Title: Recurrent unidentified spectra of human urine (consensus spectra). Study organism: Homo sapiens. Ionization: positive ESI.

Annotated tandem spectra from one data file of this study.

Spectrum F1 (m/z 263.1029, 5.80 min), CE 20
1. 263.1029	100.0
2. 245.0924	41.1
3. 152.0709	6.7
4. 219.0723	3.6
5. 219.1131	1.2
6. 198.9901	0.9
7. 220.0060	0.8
Tentative composition C13H15N2O4+. May be an in-source fragment.
Annotated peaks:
152.0709 C8H10NO2+
245.0924 C13H13N2O3+ (H2O lost)
263.1029 C13H15N2O4+ precursor

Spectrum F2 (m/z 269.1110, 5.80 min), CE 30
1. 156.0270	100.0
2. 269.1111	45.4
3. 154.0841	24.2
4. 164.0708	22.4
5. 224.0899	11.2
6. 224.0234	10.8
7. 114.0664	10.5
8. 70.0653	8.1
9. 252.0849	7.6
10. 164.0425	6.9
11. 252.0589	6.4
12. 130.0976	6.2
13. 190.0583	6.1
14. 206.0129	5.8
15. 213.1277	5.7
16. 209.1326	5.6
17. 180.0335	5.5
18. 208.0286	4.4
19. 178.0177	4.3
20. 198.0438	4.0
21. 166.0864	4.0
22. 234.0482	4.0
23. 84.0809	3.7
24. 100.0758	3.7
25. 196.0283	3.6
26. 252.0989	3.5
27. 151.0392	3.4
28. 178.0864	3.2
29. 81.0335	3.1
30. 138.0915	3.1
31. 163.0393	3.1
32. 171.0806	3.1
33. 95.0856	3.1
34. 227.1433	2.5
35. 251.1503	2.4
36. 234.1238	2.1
Likely formula C10H18N2O5 ([M+Na]+, ion C10H18N2NaO5+).
Annotated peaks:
70.0653 C4H8N+
154.0841 C6H13NNaO2+
156.0270 C4H7NNaO4+
164.0708 C9H10NO2+
224.0899 C9H15NNaO4+ (CH3NO lost)
252.0849 C10H15NNaO5+ (NH3 lost)
269.1111 C10H18N2NaO5+ precursor

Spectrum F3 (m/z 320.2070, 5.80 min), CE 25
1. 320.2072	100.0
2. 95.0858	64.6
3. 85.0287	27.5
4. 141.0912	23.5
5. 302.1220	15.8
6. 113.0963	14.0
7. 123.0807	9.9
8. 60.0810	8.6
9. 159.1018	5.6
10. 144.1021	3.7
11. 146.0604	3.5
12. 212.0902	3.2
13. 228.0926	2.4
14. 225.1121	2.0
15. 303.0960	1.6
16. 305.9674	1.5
acylcarnitine; CAR 8:0;O2; C15H29NO6; [M+H]+.
Annotated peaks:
60.0810 C3H10N+
85.0287 C4H5O2+
95.0858 C7H11+
113.0963 C7H13O+
123.0807 C8H11O+
141.0912 C8H13O2+
144.1021 C7H14NO2+
146.0604 C9H8NO+
159.1018 C8H15O3+
320.2072 C15H30NO6+ precursor

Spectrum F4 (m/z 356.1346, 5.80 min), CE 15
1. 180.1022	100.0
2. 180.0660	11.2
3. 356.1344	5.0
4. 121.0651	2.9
Ion formula C16H22NO8+; adduct and structure open. Class: Organooxygen compounds.
Annotated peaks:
180.0660 C9H10NO3+
180.1022 C10H14NO2+
356.1344 C16H22NO8+ precursor

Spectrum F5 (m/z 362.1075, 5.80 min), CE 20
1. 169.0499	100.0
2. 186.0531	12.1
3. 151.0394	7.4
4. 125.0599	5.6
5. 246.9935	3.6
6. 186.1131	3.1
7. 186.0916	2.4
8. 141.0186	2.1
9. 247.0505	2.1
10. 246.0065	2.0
Likely formula C14H16O10 ([M+NH4]+, ion C14H20NO10+).
Annotated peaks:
125.0599 C7H9O2+
151.0394 C8H7O3+
169.0499 C8H9O4+
186.0531 C8H10O5+•

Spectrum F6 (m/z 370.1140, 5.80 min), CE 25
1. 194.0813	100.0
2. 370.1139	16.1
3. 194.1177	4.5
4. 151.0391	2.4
Tentative composition C16H20NO9+.
Annotated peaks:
194.0813 C10H12NO3+
194.1177 C11H16NO2+
370.1139 C16H20NO9+ precursor

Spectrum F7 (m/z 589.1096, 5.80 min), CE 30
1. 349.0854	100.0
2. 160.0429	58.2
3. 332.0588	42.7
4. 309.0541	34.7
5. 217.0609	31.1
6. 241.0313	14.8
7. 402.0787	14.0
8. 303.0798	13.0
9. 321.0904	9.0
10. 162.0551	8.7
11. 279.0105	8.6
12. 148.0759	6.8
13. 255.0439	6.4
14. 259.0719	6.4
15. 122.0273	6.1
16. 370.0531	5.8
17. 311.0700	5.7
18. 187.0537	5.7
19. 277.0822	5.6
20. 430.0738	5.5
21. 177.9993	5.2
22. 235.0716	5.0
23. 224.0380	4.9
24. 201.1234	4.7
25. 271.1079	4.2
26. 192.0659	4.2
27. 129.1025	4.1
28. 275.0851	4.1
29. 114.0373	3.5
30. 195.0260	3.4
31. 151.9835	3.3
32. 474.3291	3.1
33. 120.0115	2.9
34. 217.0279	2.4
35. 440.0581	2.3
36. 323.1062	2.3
Ion formula C22H29N4O9S3+; adduct and structure open. Another ion of the same compound would help confirm this.
Annotated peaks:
122.0273 C3H8NO2S+
129.1025 C6H13N2O+
148.0759 C9H10NO+
160.0429 C6H10NO2S+
162.0551 C9H8NO2+
192.0659 C10H10NO3+
201.1234 C9H17N2O3+
224.0380 C10H10NO3S+
235.0716 C11H11N2O4+
370.0531 C14H16N3O5S2+
402.0787 C15H20N3O6S2+
430.0738 C16H20N3O7S2+

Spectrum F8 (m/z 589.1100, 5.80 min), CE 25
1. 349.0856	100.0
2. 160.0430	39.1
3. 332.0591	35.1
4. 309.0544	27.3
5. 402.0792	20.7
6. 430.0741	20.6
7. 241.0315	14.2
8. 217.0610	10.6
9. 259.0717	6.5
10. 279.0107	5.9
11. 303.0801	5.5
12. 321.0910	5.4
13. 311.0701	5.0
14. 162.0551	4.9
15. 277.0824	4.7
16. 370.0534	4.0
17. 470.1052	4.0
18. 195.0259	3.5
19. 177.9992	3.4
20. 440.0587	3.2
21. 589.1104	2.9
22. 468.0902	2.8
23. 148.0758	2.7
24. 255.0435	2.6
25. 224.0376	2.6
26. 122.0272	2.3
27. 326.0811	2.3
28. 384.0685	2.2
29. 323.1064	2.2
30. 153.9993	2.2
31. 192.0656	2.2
Ion formula C22H29N4O9S3+; adduct and structure open. Another ion of the same compound would help confirm this.
Annotated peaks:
160.0430 C6H10NO2S+
162.0551 C9H8NO2+
402.0792 C15H20N3O6S2+
430.0741 C16H20N3O7S2+
589.1104 C22H29N4O9S3+ precursor

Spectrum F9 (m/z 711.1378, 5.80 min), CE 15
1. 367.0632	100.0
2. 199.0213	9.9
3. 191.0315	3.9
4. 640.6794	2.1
Likely formula C14H16O10 ([2M+Na]+, ion C28H32NaO20+). Another ion of the same compound would help confirm this.
Annotated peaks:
199.0213 C6H8NaO6+
367.0632 C14H16NaO10+

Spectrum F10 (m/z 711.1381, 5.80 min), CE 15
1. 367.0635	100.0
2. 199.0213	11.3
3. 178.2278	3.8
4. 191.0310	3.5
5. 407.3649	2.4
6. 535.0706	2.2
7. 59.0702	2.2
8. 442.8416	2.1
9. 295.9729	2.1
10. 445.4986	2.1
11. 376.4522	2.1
Likely formula C14H16O10 ([2M+Na]+, ion C28H32NaO20+). Another ion of the same compound would help confirm this.
Annotated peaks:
199.0213 C6H8NaO6+
367.0635 C14H16NaO10+

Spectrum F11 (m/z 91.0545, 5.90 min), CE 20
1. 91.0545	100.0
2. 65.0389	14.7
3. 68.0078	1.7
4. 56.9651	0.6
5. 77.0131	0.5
Ion formula C7H7+; adduct and structure open.
Annotated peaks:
65.0389 C5H5+ (C2H2 lost)
91.0545 C7H7+ precursor

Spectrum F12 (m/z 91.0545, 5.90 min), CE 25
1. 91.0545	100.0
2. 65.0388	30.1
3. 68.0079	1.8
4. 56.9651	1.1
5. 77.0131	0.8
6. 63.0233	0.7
Ion formula C7H7+; adduct and structure open.
Annotated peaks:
65.0388 C5H5+ (C2H2 lost)
91.0545 C7H7+ precursor

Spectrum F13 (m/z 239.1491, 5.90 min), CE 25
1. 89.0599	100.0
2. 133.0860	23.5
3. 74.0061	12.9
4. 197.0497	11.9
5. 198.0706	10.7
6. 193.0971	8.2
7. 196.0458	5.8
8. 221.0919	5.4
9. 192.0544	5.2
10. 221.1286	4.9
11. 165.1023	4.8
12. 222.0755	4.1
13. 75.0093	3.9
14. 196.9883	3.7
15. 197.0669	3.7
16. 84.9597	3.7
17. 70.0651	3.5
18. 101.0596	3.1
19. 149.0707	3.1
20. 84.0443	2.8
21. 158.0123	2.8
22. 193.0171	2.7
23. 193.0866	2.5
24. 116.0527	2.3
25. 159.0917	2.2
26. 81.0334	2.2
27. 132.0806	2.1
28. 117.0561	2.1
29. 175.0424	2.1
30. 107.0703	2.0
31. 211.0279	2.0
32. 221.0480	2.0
Likely formula C10H22O6 ([M+H]+, ion C10H23O6+).
Annotated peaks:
89.0599 C4H9O2+
133.0860 C6H13O3+
Structure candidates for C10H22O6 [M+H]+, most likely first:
0.43 pentaethylene glycol, OCCOCCOCCOCCOCCO
0.57 not listed

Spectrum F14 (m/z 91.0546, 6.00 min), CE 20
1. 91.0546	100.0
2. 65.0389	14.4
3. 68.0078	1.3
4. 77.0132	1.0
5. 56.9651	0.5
Ion formula C7H7+; adduct and structure open.
Annotated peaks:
65.0389 C5H5+ (C2H2 lost)
91.0546 C7H7+ precursor

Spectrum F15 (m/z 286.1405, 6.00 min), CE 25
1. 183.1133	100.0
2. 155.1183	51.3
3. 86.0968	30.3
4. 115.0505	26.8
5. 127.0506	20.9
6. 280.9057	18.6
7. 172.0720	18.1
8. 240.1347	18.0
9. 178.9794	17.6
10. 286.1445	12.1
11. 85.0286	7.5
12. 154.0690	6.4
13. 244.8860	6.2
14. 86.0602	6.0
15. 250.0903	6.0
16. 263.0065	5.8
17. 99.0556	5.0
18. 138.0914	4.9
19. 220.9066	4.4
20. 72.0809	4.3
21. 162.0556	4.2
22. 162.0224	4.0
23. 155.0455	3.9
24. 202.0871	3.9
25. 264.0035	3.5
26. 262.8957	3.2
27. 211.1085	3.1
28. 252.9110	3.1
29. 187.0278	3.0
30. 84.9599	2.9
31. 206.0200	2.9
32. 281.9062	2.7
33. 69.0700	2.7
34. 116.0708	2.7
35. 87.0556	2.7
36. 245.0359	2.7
Ion formula C12H20N3O5+; adduct and structure open.
Annotated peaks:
72.0809 C4H10N+
85.0286 C4H5O2+
86.0602 C4H8NO+
86.0968 C5H12N+
99.0556 C4H7N2O+
115.0505 C4H7N2O2+
127.0506 C5H7N2O2+
138.0914 C8H12NO+
155.1183 C8H15N2O+
162.0556 C9H8NO2+
172.0720 C6H10N3O3+
183.1133 C9H15N2O2+
240.1347 C11H18N3O3+ (CH2O2 lost)

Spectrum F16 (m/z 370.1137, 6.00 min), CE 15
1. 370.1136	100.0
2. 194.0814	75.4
Ion formula C16H20NO9+; adduct and structure open. Class: Organooxygen compounds.
Annotated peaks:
194.0814 C10H12NO3+
370.1136 C16H20NO9+ precursor

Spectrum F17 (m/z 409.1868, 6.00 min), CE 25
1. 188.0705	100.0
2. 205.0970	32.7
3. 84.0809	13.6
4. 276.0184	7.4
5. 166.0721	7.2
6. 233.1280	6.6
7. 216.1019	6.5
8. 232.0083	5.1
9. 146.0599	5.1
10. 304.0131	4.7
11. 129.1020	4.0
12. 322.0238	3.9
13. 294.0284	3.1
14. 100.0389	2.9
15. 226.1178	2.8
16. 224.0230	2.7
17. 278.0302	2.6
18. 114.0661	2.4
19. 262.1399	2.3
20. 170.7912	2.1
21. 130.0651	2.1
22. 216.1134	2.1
Ion formula C22H25N4O4+; adduct and structure open.
Annotated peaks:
84.0809 C5H10N+
146.0599 C9H8NO+
188.0705 C11H10NO2+
205.0970 C11H13N2O2+
216.1019 C13H14NO2+
233.1280 C13H17N2O2+
Structure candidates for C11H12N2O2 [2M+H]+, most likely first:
0.30 Tryptophan, NC(Cc1c[nH]c2ccccc12)C(=O)O
0.70 not listed

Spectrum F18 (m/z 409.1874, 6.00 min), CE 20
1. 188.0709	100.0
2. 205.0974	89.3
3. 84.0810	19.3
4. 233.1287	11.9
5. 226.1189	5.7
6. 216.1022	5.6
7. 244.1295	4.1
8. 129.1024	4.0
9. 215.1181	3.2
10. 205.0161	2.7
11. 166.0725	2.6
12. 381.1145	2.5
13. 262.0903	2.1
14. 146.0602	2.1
Ion formula C22H25N4O4+; adduct and structure open.
Annotated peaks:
84.0810 C5H10N+
129.1024 C6H13N2O+
188.0709 C11H10NO2+
205.0974 C11H13N2O2+
216.1022 C13H14NO2+
226.1189 C10H16N3O3+
233.1287 C13H17N2O2+
244.1295 C10H18N3O4+
